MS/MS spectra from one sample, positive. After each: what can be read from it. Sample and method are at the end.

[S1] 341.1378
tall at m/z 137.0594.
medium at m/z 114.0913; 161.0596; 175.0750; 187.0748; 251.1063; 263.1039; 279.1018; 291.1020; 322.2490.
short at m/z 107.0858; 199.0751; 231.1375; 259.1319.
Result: The ion is C20H21O5+. RT = 8.0 min.
Fragment ions: 291.1020: C19H15O3+ (CH6O2 lost) | 279.1018: C18H15O3+ (C2H6O2 lost) | 259.1319: C16H19O3+ (C4H2O2 lost) | 251.1063: C17H15O2+ (C3H6O3 lost) | 199.0751: C13H11O2+ (C7H10O3 lost) | 187.0748: C12H11O2+ (C8H10O3 lost) | 175.0750: C11H11O2+ (C9H10O3 lost) | 161.0596: C10H9O2+ (C10H12O3 lost) | 137.0594: C8H9O2+ | 107.0858: C8H11+
Structure candidates for C20H22O6 [M+H-H2O]+, most likely first: Dehydrodiconiferyl alcohol, COc1cc(C2Oc3c(OC)cc(C=CCO)cc3C2CO)ccc1O: 0.06 | pinoresinol, COc1cc(C2OCC3C(c4ccc(O)c(OC)c4)OCC23)ccc1O: 0.06 | other: 0.88

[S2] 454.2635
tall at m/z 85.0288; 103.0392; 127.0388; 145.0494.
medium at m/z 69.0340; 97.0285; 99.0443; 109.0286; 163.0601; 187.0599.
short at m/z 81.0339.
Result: Ion C20H40NO10+, likely [M+NH4]+ of C20H36O10; structure open. Class: Saccharolipids. RT = 8.1 min.
Fragment ions: 187.0599: C8H11O5+ | 163.0601: C6H11O5+ | 145.0494: C6H9O4+ | 127.0388: C6H7O3+ | 109.0286: C6H5O2+ | 103.0392: C4H7O3+ | 99.0443: C5H7O2+ | 97.0285: C5H5O2+ | 85.0288: C4H5O2+ | 81.0339: C5H5O+ | 69.0340: C4H5O+
Structure candidates for C20H36O10 [M+NH4]+, most likely first: CCCCCC(CC)OC1OC(COC(=O)CC(C)(O)CC(=O)O)C(O)C(O)C1O: 0.16 | CCCCCCCCOC1OC(COC(=O)CC(C)(O)CC(=O)O)C(O)C(O)C1O (in silico): 0.03 | other: 0.81

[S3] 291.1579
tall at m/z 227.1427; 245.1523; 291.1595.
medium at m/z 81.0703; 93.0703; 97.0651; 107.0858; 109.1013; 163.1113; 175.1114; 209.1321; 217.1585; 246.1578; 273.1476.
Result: Ion C17H23O4+, likely [M+H]+ of C17H22O4; structure open. RT = 8.1 min.
Fragment ions: 291.1595: C17H23O4+ (precursor) | 273.1476: C17H21O3+ (H2O lost) | 245.1523: C16H21O2+ (CH2O2 lost) | 227.1427: C16H19O+ (CH2O2 + H2O lost) | 217.1585: C15H21O+ (C2H2O3 lost) | 209.1321: C16H17+ (CH6O4 lost) | 175.1114: C12H15O+ (C5H8O3 lost) | 163.1113: C11H15O+ (C6H8O3 lost) | 109.1013: C8H13+ (C9H10O4 lost) | 107.0858: C8H11+ (C9H12O4 lost) | 97.0651: C6H9O+ (C11H14O3 lost) | 93.0703: C7H9+ (C10H14O4 lost) | 81.0703: C6H9+

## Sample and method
Listed for the study as a whole: Bacteria, Fungi
Instrument: Q Exactive Plus
Material: building material coupon swab
Setting: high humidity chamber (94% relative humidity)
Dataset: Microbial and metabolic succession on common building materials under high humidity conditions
